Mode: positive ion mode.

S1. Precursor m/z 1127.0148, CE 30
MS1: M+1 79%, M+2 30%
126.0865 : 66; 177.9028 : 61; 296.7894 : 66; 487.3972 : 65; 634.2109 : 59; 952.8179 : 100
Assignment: Unassigned. Elutes at 16.6 min.

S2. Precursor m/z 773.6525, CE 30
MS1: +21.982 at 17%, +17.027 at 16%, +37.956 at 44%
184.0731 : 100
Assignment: [M+H]+ of SM 39:1;O2, C44H89N2O6P. (p = 0.97). Elutes at 16.4 min.
Annotated peaks: 184.0731: C5H15NO4P+

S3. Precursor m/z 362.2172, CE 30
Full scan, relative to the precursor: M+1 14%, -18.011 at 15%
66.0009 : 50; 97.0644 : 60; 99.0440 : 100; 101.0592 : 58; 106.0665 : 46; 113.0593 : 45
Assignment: The ion is C17H32NO7+. (p = 0.97). Elutes at 16.5 min.
Annotated peaks: 113.0593: C6H9O2+ | 101.0592: C5H9O2+ | 99.0440: C5H7O2+ | 97.0644: C6H9O+
Candidates for C17H28O7 [M+NH4]+, with the chance of each: [6-oxo-6-(2-prop-2-enoyloxyethoxy)hexyl] 6-hydroxyhexanoate, C=CC(=O)OCCOC(=O)CCCCCOC(=O)CCCCCO, p=11% | C=CC(=O)OCCCOC(C1COC(C)(C)O1)C1COC(C)(C)O1, p=4% | none of these, p=85%

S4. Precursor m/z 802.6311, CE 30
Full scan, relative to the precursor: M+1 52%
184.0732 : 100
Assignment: [M+H]+ of PC 37:1, C45H88NO8P. (p = 1.00). Elutes at 16.5 min.
Annotated peaks: 184.0732: C5H15NO4P+

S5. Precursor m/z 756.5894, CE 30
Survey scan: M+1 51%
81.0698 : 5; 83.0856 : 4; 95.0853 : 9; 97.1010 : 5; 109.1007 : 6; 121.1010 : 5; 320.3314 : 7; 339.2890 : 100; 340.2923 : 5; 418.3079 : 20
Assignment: [M+H]+ of PE O-38:3, C43H82NO7P. (p = 0.99). Elutes at 16.5 min.
Annotated peaks: 418.3079: C22H45NO4P+ | 339.2890: C21H39O3+ | 320.3314: C22H42N+ | 121.1010: C9H13+ | 109.1007: C8H13+ | 97.1010: C7H13+ | 95.0853: C7H11+ | 81.0698: C6H9+

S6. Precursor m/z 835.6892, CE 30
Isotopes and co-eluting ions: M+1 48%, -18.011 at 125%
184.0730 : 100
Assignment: The ion is C46H96N2O8P+. (p = 0.99). Elutes at 16.5 min.
Annotated peaks: 184.0730: C5H15NO4P+

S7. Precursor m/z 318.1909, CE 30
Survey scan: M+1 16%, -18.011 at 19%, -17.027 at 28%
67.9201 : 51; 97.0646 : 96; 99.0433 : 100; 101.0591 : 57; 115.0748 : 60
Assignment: The ion is C15H28NO6+. (p = 0.95). Elutes at 16.5 min.
Annotated peaks: 115.0748: C6H11O2+ | 101.0591: C5H9O2+ | 99.0433: C5H7O2+ | 97.0646: C6H9O+
Candidates for C15H24O6 [M+NH4]+, with the chance of each: C=CC(=O)OCCOCC(C)(C)COCCOC(=O)C=C, p=13% | none of these, p=87%

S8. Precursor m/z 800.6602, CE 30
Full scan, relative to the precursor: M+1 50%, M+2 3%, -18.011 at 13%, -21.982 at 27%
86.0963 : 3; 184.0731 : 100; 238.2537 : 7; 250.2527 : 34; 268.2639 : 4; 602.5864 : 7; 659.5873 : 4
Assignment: No annotation. Elutes at 16.6 min.

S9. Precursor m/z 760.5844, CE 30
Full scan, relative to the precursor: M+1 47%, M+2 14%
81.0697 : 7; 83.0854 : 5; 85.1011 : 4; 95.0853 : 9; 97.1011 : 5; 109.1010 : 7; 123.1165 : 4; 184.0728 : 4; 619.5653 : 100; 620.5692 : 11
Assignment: phosphatidylethanolamine; PE 37:1; C42H82NO8P; [M+H]+. Elutes at 16.5 min.
Annotated peaks: 619.5653: C40H75O4+ | 123.1165: C9H15+ | 109.1010: C8H13+ | 97.1011: C7H13+ | 95.0853: C7H11+ | 85.1011: C6H13+ | 83.0854: C6H11+ | 81.0697: C6H9+

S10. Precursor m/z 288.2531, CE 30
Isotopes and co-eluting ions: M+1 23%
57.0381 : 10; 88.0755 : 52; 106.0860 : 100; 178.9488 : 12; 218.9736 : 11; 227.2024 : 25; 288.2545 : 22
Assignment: Lauryl diethanolamide, CCCCCCCCCCCC(=O)N(CCO)CCO or a close isomer (C16H33NO3, [M+H]+). Class: Fatty Acyls. (p = 0.98). Elutes at 16.5 min.
Annotated peaks: 288.2545: precursor | 106.0860: C4H12NO2+ | 88.0755: C4H10NO+
Candidates for C16H33NO3 [M+H]+, with the chance of each: Lauryl diethanolamide, CCCCCCCCCCCC(=O)N(CCO)CCO, p=16% | none of these, p=84%

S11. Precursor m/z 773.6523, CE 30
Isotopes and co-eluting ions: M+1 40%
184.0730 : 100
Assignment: sphingomyelin; SM 39:1;O2; C44H89N2O6P; [M+H]+. Sum composition; the individual chains are not resolved. Elutes at 16.6 min.
Annotated peaks: 184.0730: C5H15NO4P+

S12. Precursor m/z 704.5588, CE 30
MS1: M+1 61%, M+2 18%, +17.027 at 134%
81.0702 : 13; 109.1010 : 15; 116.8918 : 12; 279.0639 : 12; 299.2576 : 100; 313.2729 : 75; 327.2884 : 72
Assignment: The ion is C39H79NO7P+. (p = 0.96). Elutes at 16.4 min.
Annotated peaks: 327.2884: C20H39O3+ | 313.2729: C19H37O3+ | 299.2576: C18H35O3+ | 109.1010: C8H13+ | 81.0702: C6H9+

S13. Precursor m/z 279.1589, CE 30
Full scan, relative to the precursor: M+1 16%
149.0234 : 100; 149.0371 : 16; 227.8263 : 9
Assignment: The ion is C16H23O4+. Class: Benzene and substituted derivatives. (p = 1.00). Elutes at 16.5 min.
Annotated peaks: 149.0234: C8H5O3+
Candidates for C16H22O4 [M+H]+, with the chance of each: Dibutyl phthalate, CCCCOC(=O)c1ccccc1C(=O)OCCCC, p=34% | Octyl hydrogen phthalate, CCCCCCCCOC(=O)c1ccccc1C(=O)O, p=4% | Diisobutyl phthalate, CC(C)COC(=O)c1ccccc1C(=O)OCC(C)C, p=3% | none of these, p=59%

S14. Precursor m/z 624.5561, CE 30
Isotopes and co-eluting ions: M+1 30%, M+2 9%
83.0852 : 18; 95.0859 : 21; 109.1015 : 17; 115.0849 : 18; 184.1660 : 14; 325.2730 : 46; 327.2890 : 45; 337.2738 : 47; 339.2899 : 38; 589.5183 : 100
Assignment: [M+NH4]+ of DG 35:2, C38H70O5 (rule-based lipid annotation). Elutes at 16.6 min.
Annotated peaks: 589.5183: C38H69O4+ loss of H2O + NH3 | 337.2738: C21H37O3+ | 327.2890: C20H39O3+ | 325.2730: C20H37O3+ | 109.1015: C8H13+ | 95.0859: C7H11+ | 83.0852: C6H11+

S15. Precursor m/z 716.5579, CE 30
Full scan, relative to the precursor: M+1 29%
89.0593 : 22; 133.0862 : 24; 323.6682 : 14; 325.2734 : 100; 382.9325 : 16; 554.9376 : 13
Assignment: The ion is C40H79NO7P+. Class: Glycerophospholipids. (p = 0.94). Elutes at 16.4 min.
Annotated peaks: 325.2734: C20H37O3+

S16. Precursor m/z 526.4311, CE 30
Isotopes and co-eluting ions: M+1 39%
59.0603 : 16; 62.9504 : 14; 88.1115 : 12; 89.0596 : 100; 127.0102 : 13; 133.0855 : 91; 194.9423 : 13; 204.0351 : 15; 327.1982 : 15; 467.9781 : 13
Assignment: C27H60NO8+; most likely C27H56O8 as [M+NH4]+. No structure assigned. Class: Organooxygen compounds. (p = 0.94). Elutes at 16.4 min.
Candidates for C27H56O8 [M+NH4]+, with the chance of each: CCCCCCCCCCCCCOCCOCCOCCOCCOCCOCCOCCO, p=30% | CC(C)CCCCCCCCCCOCCOCCOCCOCCOCCOCCOCCO, p=7% | CCCCCCCCCCCC(C)OCCOCCOCCOCCOCCOCCOCCO (in silico), p=4% | none of these, p=59%

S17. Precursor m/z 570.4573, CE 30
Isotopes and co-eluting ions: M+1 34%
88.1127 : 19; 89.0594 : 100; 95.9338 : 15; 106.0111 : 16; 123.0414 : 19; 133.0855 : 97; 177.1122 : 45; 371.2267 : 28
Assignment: C29H64NO9+; most likely C29H60O9 as [M+NH4]+. No structure assigned. Class: Organooxygen compounds. (p = 0.93). Elutes at 16.5 min.
Annotated peaks: 371.2267: C16H35O9+ | 177.1122: C8H17O4+ | 133.0855: C6H13O3+ | 89.0594: C4H9O2+
Candidates for C29H60O9 [M+NH4]+, with the chance of each: CCCCCCCCCCCC(C)OCCOCCOCCOCCOCCOCCOCCOCCO, p=26% | CCCCCCCCCCCCCOCCOCCOCCOCCOCCOCCOCCOCCO, p=14% | CCCCCCCCCCC(CC)OCCOCCOCCOCCOCCOCCOCCOCCO (in silico), p=4% | CCCCCCC(CCCCCC)OCCOCCOCCOCCOCCOCCOCCOCCO (in silico), p=3% | none of these, p=53%

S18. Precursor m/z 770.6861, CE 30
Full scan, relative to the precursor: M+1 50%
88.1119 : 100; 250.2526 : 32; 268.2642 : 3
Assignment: Not annotated. Elutes at 16.5 min.

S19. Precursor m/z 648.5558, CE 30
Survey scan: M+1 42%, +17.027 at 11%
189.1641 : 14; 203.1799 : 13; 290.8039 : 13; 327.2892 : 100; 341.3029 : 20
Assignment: C40H74NO5+; most likely C40H70O5 as [M+NH4]+. No structure assigned. Class: Glycerolipids. (p = 0.93). Elutes at 16.4 min.
Annotated peaks: 327.2892: C20H39O3+ | 203.1799: C15H23+ | 189.1641: C14H21+

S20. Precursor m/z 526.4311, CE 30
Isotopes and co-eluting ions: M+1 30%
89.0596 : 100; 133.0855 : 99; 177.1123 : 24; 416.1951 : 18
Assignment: C27H60NO8+; most likely C27H56O8 as [M+NH4]+. No structure assigned. Class: Organooxygen compounds. (p = 0.95). Elutes at 16.5 min.
Candidates for C27H56O8 [M+NH4]+, with the chance of each: CCCCCCCCCCCCCOCCOCCOCCOCCOCCOCCOCCO, p=19% | CCCCCCCCCCCC(C)OCCOCCOCCOCCOCCOCCOCCO (in silico), p=10% | none of these, p=71%

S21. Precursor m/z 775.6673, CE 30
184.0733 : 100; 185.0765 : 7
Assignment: C44H92N2O6P+; most likely C44H91N2O6P as [M+H]+. No structure assigned. (p = 0.99). Elutes at 16.5 min.
Annotated peaks: 184.0733: C5H15NO4P+

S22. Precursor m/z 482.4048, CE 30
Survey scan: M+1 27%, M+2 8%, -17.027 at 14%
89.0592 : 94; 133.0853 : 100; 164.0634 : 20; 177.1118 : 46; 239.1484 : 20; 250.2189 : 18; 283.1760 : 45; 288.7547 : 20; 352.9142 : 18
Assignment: C25H56NO7+; most likely C25H52O7 as [M+NH4]+. No structure assigned. Class: Organooxygen compounds. (p = 0.90). Elutes at 16.5 min.
Annotated peaks: 239.1484: C10H23O6+
Candidates for C25H52O7 [M+NH4]+, with the chance of each: CCCCCCCCCCCCCOCCOCCOCCOCCOCCOCCO, p=28% | CCCCCCCCCCCC(C)OCCOCCOCCOCCOCCOCCO (in silico), p=6% | none of these, p=66%

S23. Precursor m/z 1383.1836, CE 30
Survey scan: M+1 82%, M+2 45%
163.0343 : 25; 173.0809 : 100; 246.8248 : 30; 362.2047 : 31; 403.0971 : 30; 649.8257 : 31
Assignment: Unknown. Elutes at 16.5 min.

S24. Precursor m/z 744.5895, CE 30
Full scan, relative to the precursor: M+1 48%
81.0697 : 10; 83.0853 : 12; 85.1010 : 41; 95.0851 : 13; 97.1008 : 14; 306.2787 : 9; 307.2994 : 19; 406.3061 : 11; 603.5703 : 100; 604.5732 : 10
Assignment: Tentative composition C42H83NO7P+. Elutes at 16.5 min.
Annotated peaks: 603.5703: C40H75O3+ | 406.3061: C21H45NO4P+ | 307.2994: C21H39O+ | 306.2787: C20H36NO+ | 97.1008: C7H13+ | 95.0851: C7H11+ | 85.1010: C6H13+ | 83.0853: C6H11+ | 81.0697: C6H9+

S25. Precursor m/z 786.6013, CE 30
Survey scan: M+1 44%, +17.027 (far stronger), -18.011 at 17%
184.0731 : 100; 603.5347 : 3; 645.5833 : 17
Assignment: The ion is C44H85NO8P+. (p = 1.00). Elutes at 16.5 min.
Annotated peaks: 184.0731: C5H15NO4P+

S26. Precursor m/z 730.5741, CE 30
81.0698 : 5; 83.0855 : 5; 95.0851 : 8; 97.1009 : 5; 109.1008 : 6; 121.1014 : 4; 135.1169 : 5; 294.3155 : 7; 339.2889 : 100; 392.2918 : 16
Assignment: The ion is C41H81NO7P+. Class: Glycerophospholipids. (p = 0.99). Elutes at 16.5 min.
Annotated peaks: 392.2918: C20H43NO4P+ | 339.2889: C21H39O3+ | 294.3155: C20H40N+ | 135.1169: C10H15+ | 121.1014: C9H13+ | 109.1008: C8H13+ | 97.1009: C7H13+ | 95.0851: C7H11+ | 83.0855: C6H11+ | 81.0698: C6H9+

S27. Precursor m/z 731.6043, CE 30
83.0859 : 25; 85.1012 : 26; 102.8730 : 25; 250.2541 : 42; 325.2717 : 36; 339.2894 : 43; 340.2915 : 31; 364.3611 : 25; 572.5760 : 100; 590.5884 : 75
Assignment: The ion is C41H84N2O6P+. Class: Organic phosphoric acids and derivatives. (p = 1.00). Elutes at 16.4 min.
Annotated peaks: 572.5760: C39H74NO+ | 339.2894: C21H39O3+ | 85.1012: C6H13+ | 83.0859: C6H11+

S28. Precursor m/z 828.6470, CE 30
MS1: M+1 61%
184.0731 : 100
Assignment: Tentative composition C47H91NO8P+. Elutes at 16.5 min.
Annotated peaks: 184.0731: C5H15NO4P+

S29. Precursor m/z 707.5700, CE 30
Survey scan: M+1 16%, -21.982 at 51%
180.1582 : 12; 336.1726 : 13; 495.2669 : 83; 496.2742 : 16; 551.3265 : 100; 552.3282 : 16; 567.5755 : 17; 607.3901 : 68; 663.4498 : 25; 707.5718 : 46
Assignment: Unknown. Elutes at 16.5 min.

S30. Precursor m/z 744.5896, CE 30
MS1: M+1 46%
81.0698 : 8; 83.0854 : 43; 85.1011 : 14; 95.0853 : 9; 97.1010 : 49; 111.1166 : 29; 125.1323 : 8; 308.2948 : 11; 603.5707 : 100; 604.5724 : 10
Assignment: Tentative composition C42H83NO7P+. Elutes at 16.4 min.
Annotated peaks: 603.5707: C40H75O3+ | 308.2948: C20H38NO+ | 125.1323: C9H17+ | 111.1166: C8H15+ | 97.1010: C7H13+ | 95.0853: C7H11+ | 85.1011: C6H13+ | 83.0854: C6H11+ | 81.0698: C6H9+

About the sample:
Source: Caenorhabditis elegans
Acquired on: Thermo Orbitrap ID-X Tribrid
Material: whole worms (day 1 adults)
Method: positive mode lipidomics, C18
Genotype: wild type
Time: day 1 adult
Medium: NGM plates with OP50, 51 mM NaCl
Sample: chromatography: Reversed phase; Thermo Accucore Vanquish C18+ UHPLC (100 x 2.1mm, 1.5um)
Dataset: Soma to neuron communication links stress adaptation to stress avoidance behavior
